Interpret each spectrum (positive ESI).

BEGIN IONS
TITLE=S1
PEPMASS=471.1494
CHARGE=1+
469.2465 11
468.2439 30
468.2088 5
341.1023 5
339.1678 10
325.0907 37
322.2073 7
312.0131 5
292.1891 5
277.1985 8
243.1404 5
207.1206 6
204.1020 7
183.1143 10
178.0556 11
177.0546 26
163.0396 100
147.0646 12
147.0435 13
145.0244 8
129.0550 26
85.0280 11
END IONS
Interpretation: Ion formula C21H27O12+; adduct and structure open. Eluted at 2.8 min.
Assigned peaks: 341.1023: C19H17O6+ | 177.0546: C10H9O3+ | 163.0396: C9H7O3+ | 147.0646: C6H11O4+ | 147.0435: C9H7O2+ | 129.0550: C6H9O3+ | 85.0280: C4H5O2+

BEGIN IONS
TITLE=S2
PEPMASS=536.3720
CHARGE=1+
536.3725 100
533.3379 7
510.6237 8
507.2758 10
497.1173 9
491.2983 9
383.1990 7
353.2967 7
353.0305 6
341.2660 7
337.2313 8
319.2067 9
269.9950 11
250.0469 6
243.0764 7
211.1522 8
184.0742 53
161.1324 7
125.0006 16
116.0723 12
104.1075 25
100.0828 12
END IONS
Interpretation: LPC 19:1, C27H54NO7P, [M+H]+; lysophosphatidylcholine by its class-specific fragments. The chain is known only by its carbons and double bonds. Eluted at 6.7 min.
Assigned peaks: 536.3725: C27H55NO7P+ (precursor) | 184.0742: C5H15NO4P+ | 161.1324: C12H17+ | 125.0006: C2H6O4P+ | 104.1075: C5H14NO+

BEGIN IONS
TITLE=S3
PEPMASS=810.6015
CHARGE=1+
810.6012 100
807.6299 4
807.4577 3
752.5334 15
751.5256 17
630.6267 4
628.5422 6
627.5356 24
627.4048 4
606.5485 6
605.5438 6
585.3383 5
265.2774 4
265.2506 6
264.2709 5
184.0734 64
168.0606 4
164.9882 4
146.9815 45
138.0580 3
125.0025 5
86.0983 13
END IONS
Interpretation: Ion formula C44H86NNaO8P+; adduct and structure open. Eluted at 6.8 min.
Assigned peaks: 810.6012: C44H86NNaO8P+ (precursor) | 751.5256: C41H77NaO8P+ | 627.5356: C41H71O4+ | 265.2506: C16H34NaO+ | 146.9815: C2H5NaO4P+

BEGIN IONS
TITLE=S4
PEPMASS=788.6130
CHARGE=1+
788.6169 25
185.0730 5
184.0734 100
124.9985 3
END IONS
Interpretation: Ion C44H87NO8P+, likely [M+H]+ of C44H86NO8P; structure open. Likely class: Glycerophospholipids. Eluted at 7.0 min.
Assigned peaks: 788.6169: C44H87NO8P+ (precursor) | 184.0734: C5H15NO4P+

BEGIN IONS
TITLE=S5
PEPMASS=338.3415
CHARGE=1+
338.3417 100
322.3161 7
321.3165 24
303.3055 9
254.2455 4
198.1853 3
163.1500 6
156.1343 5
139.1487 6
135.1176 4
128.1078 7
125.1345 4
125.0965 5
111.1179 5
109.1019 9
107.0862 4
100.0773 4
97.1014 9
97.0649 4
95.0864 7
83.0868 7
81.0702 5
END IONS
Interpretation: Ion C22H44NO+, likely [M+H]+ of C22H43NO; structure open. Eluted at 8.3 min.
Assigned peaks: 338.3417: C22H44NO+ (precursor) | 321.3165: C22H41O+ | 303.3055: C22H39+ | 198.1853: C12H24NO+ | 139.1487: C10H19+ | 135.1176: C10H15+ | 128.1078: C7H14NO+ | 125.0965: C8H13O+ | 111.1179: C8H15+ | 109.1019: C8H13+ | 107.0862: C8H11+ | 97.1014: C7H13+ | 97.0649: C6H9O+ | 95.0864: C7H11+ | 81.0702: C6H9+

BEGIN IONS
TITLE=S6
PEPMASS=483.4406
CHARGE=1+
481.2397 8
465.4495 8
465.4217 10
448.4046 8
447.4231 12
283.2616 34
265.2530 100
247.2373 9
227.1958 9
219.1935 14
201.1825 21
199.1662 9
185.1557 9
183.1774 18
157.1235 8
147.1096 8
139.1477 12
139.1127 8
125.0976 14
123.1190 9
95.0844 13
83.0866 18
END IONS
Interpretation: Ion formula C30H59O4+; adduct and structure open. Likely class: Fatty Acyls. Eluted at 9.5 min.
Chance of each structure for C30H58O4 [M+H]+: FAHFA 30:0, CCCCCCCCCCCC(=O)OC(CCCCCCCCC)CCCCCCCC(=O)O: 7% | 12-dodecanoyloxyoctadecanoic acid, CCCCCCCCCCCC(=O)OC(CCCCCC)CCCCCCCCCCC(=O)O: 7% | 7-dodecanoyloxyoctadecanoic acid, CCCCCCCCCCCC(=O)OC(CCCCCCCCCCC)CCCCCC(=O)O: 4% | 8-dodecanoyloxyoctadecanoic acid, CCCCCCCCCCCC(=O)OC(CCCCCCCCCC)CCCCCCC(=O)O: 4% | 4-dodecanoyloxyoctadecanoic acid, CCCCCCCCCCCCCCC(CCC(=O)O)OC(=O)CCCCCCCCCCC: 3% | none of these: 75%
Assigned peaks: 265.2530: C18H33O+ | 157.1235: C9H17O2+ | 139.1477: C10H19+ | 139.1127: C9H15O+ | 83.0866: C6H11+

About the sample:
Organism or sample type: Homo sapiens
Mass spectrometer: impact
Preparation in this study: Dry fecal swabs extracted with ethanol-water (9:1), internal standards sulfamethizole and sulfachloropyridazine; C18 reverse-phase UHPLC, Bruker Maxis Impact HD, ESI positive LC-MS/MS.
Clinical group: healthy
Material: feces
Method: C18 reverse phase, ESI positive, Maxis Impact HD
Extract: ethanol-water (9:1)
Time: day 12
Project: Malawi Legume Study
